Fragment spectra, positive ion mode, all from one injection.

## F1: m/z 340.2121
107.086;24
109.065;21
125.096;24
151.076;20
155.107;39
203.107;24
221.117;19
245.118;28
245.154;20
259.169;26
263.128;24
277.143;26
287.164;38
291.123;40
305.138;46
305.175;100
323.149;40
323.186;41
Ion C18H30NO5+, likely [M+NH4]+ of C18H26O5; structure open. It comes off at 435 s.
Fragment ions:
107.086 = C8H11+
109.065 = C7H9O+
125.096 = C8H13O+
151.076 = C9H11O2+
155.107 = C9H15O2+
221.117 = C13H17O3+
245.118 = C15H17O3+ loss of C3H13NO2
245.154 = C16H21O2+ loss of C2H9NO3
259.169 = C17H23O2+ loss of CH7NO3
263.128 = C15H19O4+ loss of C3H11NO
277.143 = C16H21O4+ loss of C2H9NO
287.164 = C18H23O3+ loss of 2 H2O + NH3
305.175 = C18H25O4+ loss of H2O + NH3
323.186 = C18H27O5+ loss of NH3

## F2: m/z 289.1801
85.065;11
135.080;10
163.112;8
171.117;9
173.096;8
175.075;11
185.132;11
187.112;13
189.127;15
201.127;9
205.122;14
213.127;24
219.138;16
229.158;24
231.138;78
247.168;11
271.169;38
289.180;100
Composition C18H25O3+; not identified further. It comes off at 436 s.
Fragment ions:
85.065 = C5H9O+
135.080 = C9H11O+
163.112 = C11H15O+
171.117 = C13H15+
173.096 = C12H13O+
175.075 = C11H11O2+
185.132 = C14H17+
187.112 = C13H15O+
189.127 = C13H17O+
201.127 = C14H17O+ loss of C4H8O2
205.122 = C13H17O2+ loss of C5H8O
213.127 = C15H17O+ loss of C3H8O2
219.138 = C14H19O2+ loss of C4H6O
229.158 = C16H21O+ loss of C2H4O2
231.138 = C15H19O2+ loss of C3H6O
271.169 = C18H23O2+ loss of H2O
289.180 = C18H25O3+ (precursor)

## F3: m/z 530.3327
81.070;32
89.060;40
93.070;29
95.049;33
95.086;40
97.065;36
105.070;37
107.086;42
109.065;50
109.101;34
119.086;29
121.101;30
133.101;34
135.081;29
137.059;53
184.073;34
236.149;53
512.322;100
Formula C27H47NO9 ([M+H]+), rings plus double bonds: 5. No structure assigned. It comes off at 437 s.
Fragment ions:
81.070 = C6H9+
89.060 = C4H9O2+
93.070 = C7H9+
95.049 = C6H7O+
95.086 = C7H11+
97.065 = C6H9O+
105.070 = C8H9+
107.086 = C8H11+
109.065 = C7H9O+
109.101 = C8H13+
119.086 = C9H11+
121.101 = C9H13+
133.101 = C10H13+
135.081 = C9H11O+
137.059 = C8H9O2+
184.073 = C9H12O4+•
236.149 = C10H22NO5+
512.322 = C27H46NO8+ loss of H2O

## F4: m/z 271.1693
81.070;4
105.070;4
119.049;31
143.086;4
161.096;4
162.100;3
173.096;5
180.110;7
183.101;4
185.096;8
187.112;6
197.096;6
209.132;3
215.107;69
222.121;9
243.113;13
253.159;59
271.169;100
Composition C18H23O2+; not identified further. Co-elutes with F2, which gives this ion as a fragment: possibly formed in the source. It comes off at 437 s.
Fragment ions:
81.070 = C6H9+
105.070 = C8H9+
119.049 = C8H7O+
143.086 = C11H11+
161.096 = C11H13O+
173.096 = C12H13O+ loss of C6H10O
185.096 = C13H13O+ loss of C5H10O
187.112 = C13H15O+ loss of C5H8O
197.096 = C14H13O+ loss of C4H10O
209.132 = C16H17+ loss of C2H6O2
215.107 = C14H15O2+ loss of C4H8
253.159 = C18H21O+ loss of H2O
271.169 = C18H23O2+ (precursor)

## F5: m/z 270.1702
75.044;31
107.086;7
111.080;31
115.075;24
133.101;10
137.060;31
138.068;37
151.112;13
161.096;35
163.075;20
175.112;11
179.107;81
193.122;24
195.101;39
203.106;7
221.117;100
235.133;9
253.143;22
Composition C14H24NO4+; not identified further. It comes off at 438 s.
Fragment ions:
75.044 = C3H7O2+
107.086 = C8H11+
111.080 = C7H11O+
115.075 = C6H11O2+
133.101 = C10H13+
137.060 = C8H9O2+
138.068 = C8H10O2+•
151.112 = C10H15O+
161.096 = C11H13O+
175.112 = C12H15O+ loss of C2H9NO3
179.107 = C11H15O2+ loss of C3H9NO2
193.122 = C12H17O2+ loss of C2H7NO2
195.101 = C11H15O3+ loss of C3H9NO
203.106 = C13H15O2+ loss of CH9NO2
221.117 = C13H17O3+ loss of CH7NO
235.133 = C14H19O3+ loss of H2O + NH3
253.143 = C14H21O4+ loss of NH3

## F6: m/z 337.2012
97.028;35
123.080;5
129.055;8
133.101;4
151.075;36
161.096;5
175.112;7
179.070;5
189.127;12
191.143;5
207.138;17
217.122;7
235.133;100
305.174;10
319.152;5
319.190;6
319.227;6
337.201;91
Ion C19H29O5+, likely [M+H]+ of C19H28O5; structure open. It comes off at 440 s.
Fragment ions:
97.028 = C5H5O2+
123.080 = C8H11O+
129.055 = C6H9O3+
151.075 = C9H11O2+
161.096 = C11H13O+
175.112 = C12H15O+
179.070 = C10H11O3+
189.127 = C13H17O+
191.143 = C13H19O+
207.138 = C13H19O2+
217.122 = C14H17O2+
235.133 = C14H19O3+
305.174 = C18H25O4+ loss of CH4O
319.190 = C19H27O4+ loss of H2O
337.201 = C19H29O5+ (precursor)

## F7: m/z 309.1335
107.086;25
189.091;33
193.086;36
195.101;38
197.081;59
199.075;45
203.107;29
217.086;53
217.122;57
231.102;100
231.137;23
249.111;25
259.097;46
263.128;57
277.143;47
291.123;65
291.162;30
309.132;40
Ion C16H21O6+, likely [M+H]+ of C16H20O6; structure open. It comes off at 443 s.
Fragment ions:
107.086 = C8H11+
189.091 = C12H13O2+
193.086 = C11H13O3+
195.101 = C11H15O3+
197.081 = C10H13O4+
199.075 = C13H11O2+
203.107 = C13H15O2+
217.086 = C13H13O3+ loss of C3H8O3
217.122 = C14H17O2+ loss of C2H4O4
231.102 = C14H15O3+ loss of C2H6O3
249.111 = C14H17O4+ loss of C2H4O2
259.097 = C15H15O4+ loss of CH6O2
263.128 = C15H19O4+ loss of CH2O2
291.123 = C16H19O5+ loss of H2O
309.132 = C16H21O6+ (precursor)

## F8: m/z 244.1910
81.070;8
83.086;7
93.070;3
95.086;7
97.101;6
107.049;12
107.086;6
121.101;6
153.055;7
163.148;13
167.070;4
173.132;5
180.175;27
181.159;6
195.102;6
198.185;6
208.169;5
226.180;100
Ion C13H26NO3+, likely [M+H]+ of C13H25NO3; structure open. It comes off at 445 s.
Fragment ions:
81.070 = C6H9+
83.086 = C6H11+
95.086 = C7H11+
97.101 = C7H13+
107.049 = C7H7O+
107.086 = C8H11+
121.101 = C9H13+
163.148 = C12H19+ loss of CH7NO3
173.132 = C13H17+ loss of H9NO3
180.175 = C12H22N+ loss of CH2O2 + H2O
181.159 = C12H21O+ loss of CH5NO2
198.185 = C12H24NO+ loss of CH2O2
208.169 = C13H22NO+ loss of 2 H2O
226.180 = C13H24NO2+ loss of H2O
Possible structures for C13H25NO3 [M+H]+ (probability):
13-amino-13-oxotridecanoic acid, NC(=O)CCCCCCCCCCCC(=O)O (in silico): 0.21
not listed: 0.79

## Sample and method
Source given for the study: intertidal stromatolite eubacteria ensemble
Mass spectrometer: Q Exactive
Run details: site: S9; material: pool water (dissolved organic matter); setting: marine water; method: C18 reverse phase, positive ESI, Q Exactive
Data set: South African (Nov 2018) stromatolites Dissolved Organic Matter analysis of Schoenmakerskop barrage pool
